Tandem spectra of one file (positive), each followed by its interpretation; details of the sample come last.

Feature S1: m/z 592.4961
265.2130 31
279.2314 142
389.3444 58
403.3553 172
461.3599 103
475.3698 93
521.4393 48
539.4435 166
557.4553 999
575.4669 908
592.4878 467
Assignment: C36H66NO5+; most likely C36H62O5 as [M+NH4]+. No structure assigned. Observed at 2.7 min.
Annotated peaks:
  m/z 279.2314 C18H31O2+
  m/z 403.3553 C27H47O2+ (loss of C9H19NO3)
  m/z 461.3599 C29H49O4+ (loss of C7H17NO)
  m/z 539.4435 C36H59O3+ (loss of 2 H2O + NH3)
  m/z 557.4553 C36H61O4+ (loss of H2O + NH3)
  m/z 575.4669 C36H63O5+ (loss of NH3)
  m/z 592.4878 C36H66NO5+ precursor

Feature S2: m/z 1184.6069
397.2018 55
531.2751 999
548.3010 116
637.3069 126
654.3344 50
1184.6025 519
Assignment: Unassigned. Observed at 2.7 min.

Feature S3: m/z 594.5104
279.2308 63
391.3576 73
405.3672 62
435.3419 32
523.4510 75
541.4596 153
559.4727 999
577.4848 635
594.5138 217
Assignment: C36H68NO5+; most likely C36H64O5 as [M+NH4]+. No structure assigned. Observed at 3.1 min.
Annotated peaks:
  m/z 279.2308 C18H31O2+
  m/z 391.3576 C26H47O2+
  m/z 523.4510 C36H59O2+ (loss of H9NO3)
  m/z 541.4596 C36H61O3+ (loss of 2 H2O + NH3)
  m/z 559.4727 C36H63O4+ (loss of H2O + NH3)
  m/z 577.4848 C36H65O5+ (loss of NH3)
  m/z 594.5138 C36H68NO5+ precursor

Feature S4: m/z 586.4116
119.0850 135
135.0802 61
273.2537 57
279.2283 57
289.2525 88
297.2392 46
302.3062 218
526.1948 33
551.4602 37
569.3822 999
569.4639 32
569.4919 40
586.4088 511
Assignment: Ion C33H57NNaO6+; neutral C33H57NO6, RDBE 6; structure open. Observed at 3.3 min.
Annotated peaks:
  m/z 119.0850 C9H11+
  m/z 135.0802 C9H11O+
  m/z 279.2283 C16H32NaO2+
  m/z 289.2525 C20H33O+
  m/z 297.2392 C16H34NaO3+
  m/z 302.3062 C18H40NO2+
  m/z 569.3822 C33H54NaO6+ (loss of NH3)
  m/z 586.4088 C33H57NNaO6+ precursor

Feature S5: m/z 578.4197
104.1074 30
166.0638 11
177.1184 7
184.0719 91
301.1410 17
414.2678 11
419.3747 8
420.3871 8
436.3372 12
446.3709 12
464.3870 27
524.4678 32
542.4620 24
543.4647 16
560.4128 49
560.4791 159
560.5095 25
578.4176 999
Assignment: LPC 22:1, C30H60NO7P, [M+H]+; lysophosphatidylcholine by its class-specific fragments. Observed at 3.5 min.
Annotated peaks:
  m/z 104.1074 C5H14NO+
  m/z 184.0719 C9H12O4+•
  m/z 301.1410 C11H26O7P+
  m/z 464.3870 C25H55NO4P+ (loss of C5H6O3)
  m/z 578.4176 C30H61NO7P+ precursor

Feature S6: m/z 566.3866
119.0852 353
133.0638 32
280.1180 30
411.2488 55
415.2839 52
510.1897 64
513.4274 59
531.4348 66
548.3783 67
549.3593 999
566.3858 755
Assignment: Formula C27H53N5O6 ([M+Na]+), rings plus double bonds: 4. No structure assigned. Observed at 3.6 min.
Annotated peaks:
  m/z 119.0852 C9H11+
  m/z 548.3783 C27H51N5NaO5+ (loss of H2O)
  m/z 549.3593 C27H50N4NaO6+ (loss of NH3)
  m/z 566.3858 C27H53N5NaO6+ precursor

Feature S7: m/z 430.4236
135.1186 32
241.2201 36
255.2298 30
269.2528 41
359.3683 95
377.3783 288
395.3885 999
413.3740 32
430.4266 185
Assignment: C26H56NO3+; most likely C26H52O3 as [M+NH4]+. No structure assigned. Observed at 3.8 min.
Structure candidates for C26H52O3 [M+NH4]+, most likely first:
  9-hydroxyhexacosanoic acid, CCCCCCCCCCCCCCCCCC(O)CCCCCCCC(=O)O 0.07
  12-hydroxyhexacosanoic acid, CCCCCCCCCCCCCCC(O)CCCCCCCCCCC(=O)O 0.04
  20-hydroxyhexacosanoic acid, CCCCCCC(O)CCCCCCCCCCCCCCCCCCC(=O)O 0.03
  7-hydroxyhexacosanoic acid, CCCCCCCCCCCCCCCCCCCC(O)CCCCCC(=O)O 0.03
  25-hydroxyhexacosanoic acid, CC(O)CCCCCCCCCCCCCCCCCCCCCCCC(=O)O 0.03
  something else 0.80
Annotated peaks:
  m/z 359.3683 C26H47+ (loss of H9NO3)
  m/z 377.3783 C26H49O+ (loss of 2 H2O + NH3)
  m/z 395.3885 C26H51O2+ (loss of H2O + NH3)
  m/z 430.4266 C26H56NO3+ precursor

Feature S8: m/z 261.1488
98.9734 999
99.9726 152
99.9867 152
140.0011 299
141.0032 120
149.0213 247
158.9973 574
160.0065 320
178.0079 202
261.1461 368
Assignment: Unknown. Observed at 4.0 min.

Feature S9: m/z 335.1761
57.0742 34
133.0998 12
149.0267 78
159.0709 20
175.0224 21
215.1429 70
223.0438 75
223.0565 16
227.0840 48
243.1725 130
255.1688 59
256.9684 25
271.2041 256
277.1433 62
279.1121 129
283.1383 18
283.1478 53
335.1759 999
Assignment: Unknown. Observed at 4.7 min.

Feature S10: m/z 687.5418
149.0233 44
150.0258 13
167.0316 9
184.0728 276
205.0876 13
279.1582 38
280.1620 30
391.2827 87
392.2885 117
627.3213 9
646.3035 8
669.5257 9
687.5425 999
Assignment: Lipid: SM 33:2;O2 (C38H75N2O6P, [M+H]+). Observed at 5.0 min.
Annotated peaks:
  m/z 149.0233 C8H5O3+
  m/z 184.0728 C5H15NO4P+
  m/z 687.5425 C38H76N2O6P+ precursor

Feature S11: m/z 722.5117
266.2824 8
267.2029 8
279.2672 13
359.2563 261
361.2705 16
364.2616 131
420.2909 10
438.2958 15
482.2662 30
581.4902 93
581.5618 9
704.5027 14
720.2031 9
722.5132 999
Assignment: C41H73NO7P+; most likely C41H72NO7P as [M+H]+. No structure assigned. Class: Glycerophospholipids. Observed at 6.4 min.
Annotated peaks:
  m/z 279.2672 C19H35O+
  m/z 359.2563 C23H35O3+
  m/z 438.2958 C21H45NO6P+
  m/z 482.2662 C25H41NO6P+
  m/z 704.5027 C41H71NO6P+ (loss of H2O)
  m/z 722.5132 C41H73NO7P+ precursor

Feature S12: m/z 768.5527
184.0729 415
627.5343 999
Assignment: The ion is C43H79NO8P+. Observed at 6.8 min.
Annotated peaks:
  m/z 184.0729 C5H15NO4P+
  m/z 627.5343 C41H71O4+ (loss of C2H8NO4P)

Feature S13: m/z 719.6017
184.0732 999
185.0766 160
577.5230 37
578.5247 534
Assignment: [M+H]+ of SM 35:0;O2, C40H83N2O6P. Observed at 6.9 min.
Annotated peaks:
  m/z 184.0732 C5H15NO4P+
  m/z 578.5247 C33H73NO4P+ (loss of C7H11NO2)

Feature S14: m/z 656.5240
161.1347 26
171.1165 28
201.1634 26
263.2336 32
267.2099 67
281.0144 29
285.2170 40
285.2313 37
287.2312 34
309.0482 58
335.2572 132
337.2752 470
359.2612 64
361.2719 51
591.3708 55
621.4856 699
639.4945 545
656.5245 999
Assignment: Level 3: DG 38:7 | C41H66O5 | [M+NH4]+. Sum composition; the individual chains are not resolved. Observed at 7.0 min.
Annotated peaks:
  m/z 171.1165 C13H15+
  m/z 267.2099 C20H27+
  m/z 335.2572 C21H35O3+
  m/z 337.2752 C21H37O3+
  m/z 361.2719 C23H37O3+
  m/z 621.4856 C41H65O4+ (loss of H2O + NH3)
  m/z 639.4945 C41H67O5+ (loss of NH3)
  m/z 656.5245 C41H70NO5+ precursor

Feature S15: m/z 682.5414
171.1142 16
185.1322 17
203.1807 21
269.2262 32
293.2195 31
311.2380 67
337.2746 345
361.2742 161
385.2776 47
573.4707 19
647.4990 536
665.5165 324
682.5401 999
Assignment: Lipid: DG 40:8 (C43H68O5, [M+NH4]+). Observed at 7.2 min.
Annotated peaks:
  m/z 269.2262 C20H29+
  m/z 311.2380 C22H31O+
  m/z 337.2746 C21H37O3+
  m/z 361.2742 C23H37O3+
  m/z 647.4990 C43H67O4+ (loss of H2O + NH3)
  m/z 665.5165 C43H69O5+ (loss of NH3)
  m/z 682.5401 C43H72NO5+ precursor

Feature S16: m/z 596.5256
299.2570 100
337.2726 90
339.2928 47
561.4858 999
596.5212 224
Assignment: Best ion formula, uncertain: C36H70NO5+. Observed at 7.4 min.
Annotated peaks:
  m/z 299.2570 C18H35O3+
  m/z 337.2726 C21H37O3+
  m/z 561.4858 C36H65O4+ (loss of H2O + NH3)
  m/z 596.5212 C36H70NO5+ precursor

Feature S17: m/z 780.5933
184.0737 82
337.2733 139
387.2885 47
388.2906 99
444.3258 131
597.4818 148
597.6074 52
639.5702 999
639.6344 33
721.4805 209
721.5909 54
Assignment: The ion is C45H83NO7P+. Class: Glycerophospholipids. Observed at 7.5 min.
Annotated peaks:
  m/z 184.0737 C5H15NO4P+
  m/z 337.2733 C21H37O3+
  m/z 387.2885 C25H39O3+
  m/z 444.3258 C24H47NO4P+
  m/z 597.4818 C32H70O7P+ (loss of C13H13N)
  m/z 639.5702 C43H75O3+ (loss of C2H8NO4P)
  m/z 721.5909 C44H82O5P+ (loss of CHNO2)

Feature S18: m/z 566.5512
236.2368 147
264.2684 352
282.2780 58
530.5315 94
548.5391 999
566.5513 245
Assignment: Level 3: Cer 36:1;O2 | C36H71NO3 | [M+H]+. Observed at 7.5 min.
Annotated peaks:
  m/z 236.2368 C16H30N+
  m/z 264.2684 C18H34N+
  m/z 282.2780 C18H36NO+
  m/z 530.5315 C36H68NO+ (loss of 2 H2O)
  m/z 548.5391 C36H70NO2+ (loss of H2O)
  m/z 566.5513 C36H72NO3+ precursor

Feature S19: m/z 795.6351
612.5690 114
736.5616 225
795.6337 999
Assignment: C44H89N2NaO6P+; most likely C44H89N2O6P as [M+Na]+. No structure assigned. Class: Sphingolipids. Observed at 7.5 min.
Annotated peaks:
  m/z 736.5616 C41H80NNaO6P+ (loss of C3H9N)
  m/z 795.6337 C44H89N2NaO6P+ precursor

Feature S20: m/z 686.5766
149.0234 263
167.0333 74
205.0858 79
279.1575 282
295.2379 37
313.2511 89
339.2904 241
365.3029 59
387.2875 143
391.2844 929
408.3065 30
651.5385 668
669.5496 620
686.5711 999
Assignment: Head-group and chain ions give diacylglycerol: DG 18:1_22:5, C43H72O5, [M+NH4]+. Observed at 7.8 min.
Annotated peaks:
  m/z 149.0234 C8H5O3+
  m/z 167.0333 C8H7O4+
  m/z 205.0858 C12H13O3+
  m/z 279.1575 C16H23O4+
  m/z 313.2511 C22H33O+
  m/z 339.2904 C21H39O3+
  m/z 365.3029 C23H41O3+
  m/z 387.2875 C25H39O3+
  m/z 391.2844 C24H39O4+
  m/z 651.5385 C43H71O4+ (loss of H2O + NH3)
  m/z 686.5711 C43H76NO5+ precursor

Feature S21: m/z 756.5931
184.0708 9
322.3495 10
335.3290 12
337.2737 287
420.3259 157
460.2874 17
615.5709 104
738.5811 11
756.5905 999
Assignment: C43H83NO7P+; most likely C43H82NO7P as [M+H]+. No structure assigned. Class: Glycerophospholipids. Observed at 7.9 min.
Annotated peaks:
  m/z 335.3290 C23H43O+
  m/z 337.2737 C21H37O3+
  m/z 420.3259 C22H47NO4P+
  m/z 615.5709 C41H75O3+ (loss of C2H8NO4P)
  m/z 756.5905 C43H83NO7P+ precursor

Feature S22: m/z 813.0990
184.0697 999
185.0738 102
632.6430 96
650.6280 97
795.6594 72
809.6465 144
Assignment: Not annotated. Observed at 8.2 min.

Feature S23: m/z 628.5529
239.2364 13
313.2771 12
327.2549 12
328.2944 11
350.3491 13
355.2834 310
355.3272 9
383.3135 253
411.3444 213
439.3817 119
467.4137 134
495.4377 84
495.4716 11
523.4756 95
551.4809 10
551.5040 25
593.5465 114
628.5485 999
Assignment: The ion is C37H74NO6+. Class: Glycerolipids. Observed at 8.4 min.
Annotated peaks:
  m/z 239.2364 C16H31O+
  m/z 355.2834 C21H39O4+
  m/z 383.3135 C23H43O4+
  m/z 411.3444 C25H47O4+
  m/z 495.4377 C31H59O4+ (loss of C6H15NO2)
  m/z 523.4756 C36H61NO+•
  m/z 551.5040 C35H67O4+ (loss of C2H7NO2)
  m/z 628.5485 C37H74NO6+ precursor

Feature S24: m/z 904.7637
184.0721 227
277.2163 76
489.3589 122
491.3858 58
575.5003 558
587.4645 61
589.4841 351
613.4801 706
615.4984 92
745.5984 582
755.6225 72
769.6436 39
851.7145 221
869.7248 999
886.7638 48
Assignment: C55H102NO8+; most likely C55H98O8 as [M+NH4]+. No structure assigned. Observed at 8.6 min.
Annotated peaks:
  m/z 184.0721 C9H12O4+•
  m/z 277.2163 C18H29O2+
  m/z 489.3589 C30H49O5+
  m/z 491.3858 C34H51O2+
  m/z 575.5003 C37H67O4+
  m/z 587.4645 C37H63O5+
  m/z 589.4841 C37H65O5+
  m/z 615.4984 C39H67O5+
  m/z 745.5984 C46H81O7+ (loss of C9H21NO)
  m/z 851.7145 C55H95O6+ (loss of 2 H2O + NH3)
  m/z 869.7248 C55H97O7+ (loss of H2O + NH3)

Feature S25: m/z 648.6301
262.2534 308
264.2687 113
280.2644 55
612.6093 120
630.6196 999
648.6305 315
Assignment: The ion is C42H82NO3+. Class: Sphingolipids. Observed at 8.6 min.
Annotated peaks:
  m/z 262.2534 C18H32N+
  m/z 264.2687 C18H34N+
  m/z 280.2644 C18H34NO+
  m/z 612.6093 C42H78NO+ (loss of 2 H2O)
  m/z 630.6196 C42H80NO2+ (loss of H2O)
  m/z 648.6305 C42H82NO3+ precursor

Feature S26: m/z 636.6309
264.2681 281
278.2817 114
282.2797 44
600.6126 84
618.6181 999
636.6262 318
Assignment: C41H82NO3+; most likely C41H81NO3 as [M+H]+. No structure assigned. Class: Sphingolipids. Observed at 8.7 min.
Annotated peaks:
  m/z 264.2681 C18H34N+
  m/z 282.2797 C18H36NO+
  m/z 618.6181 C41H80NO2+ (loss of H2O)
  m/z 636.6262 C41H82NO3+ precursor

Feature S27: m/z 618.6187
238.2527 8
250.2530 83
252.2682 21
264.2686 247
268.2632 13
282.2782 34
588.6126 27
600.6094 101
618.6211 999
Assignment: Fragments are those of a ceramide. Mass fits Cer 41:1;O2, C41H81NO3, as [M+H-H2O]+. Observed at 8.8 min.
Annotated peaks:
  m/z 250.2530 C17H32N+
  m/z 252.2682 C17H34N+
  m/z 264.2686 C18H34N+
  m/z 268.2632 C17H34NO+
  m/z 282.2782 C18H36NO+
  m/z 600.6094 C41H78NO+ (loss of H2O)
  m/z 618.6211 C41H80NO2+ precursor

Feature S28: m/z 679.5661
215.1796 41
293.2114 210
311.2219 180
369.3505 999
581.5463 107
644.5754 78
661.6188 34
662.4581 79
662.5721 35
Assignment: The ion is C45H75O4+. Class: Steroids and steroid derivatives. Observed at 8.8 min.
Annotated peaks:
  m/z 215.1796 C16H23+
  m/z 293.2114 C18H29O3+
  m/z 311.2219 C18H31O4+
  m/z 369.3505 C27H45+

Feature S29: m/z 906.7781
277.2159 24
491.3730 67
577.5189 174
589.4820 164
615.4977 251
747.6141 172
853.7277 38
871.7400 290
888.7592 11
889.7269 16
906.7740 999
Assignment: Best ion formula, uncertain: C55H104NO8+. Observed at 8.8 min.
Annotated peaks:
  m/z 277.2159 C18H29O2+
  m/z 491.3730 C30H51O5+
  m/z 577.5189 C37H69O4+
  m/z 589.4820 C37H65O5+
  m/z 747.6141 C46H83O7+ (loss of C9H21NO)
  m/z 853.7277 C55H97O6+ (loss of 2 H2O + NH3)
  m/z 871.7400 C55H99O7+ (loss of H2O + NH3)
  m/z 906.7740 C55H104NO8+ precursor

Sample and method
Run type: pooled QC
Data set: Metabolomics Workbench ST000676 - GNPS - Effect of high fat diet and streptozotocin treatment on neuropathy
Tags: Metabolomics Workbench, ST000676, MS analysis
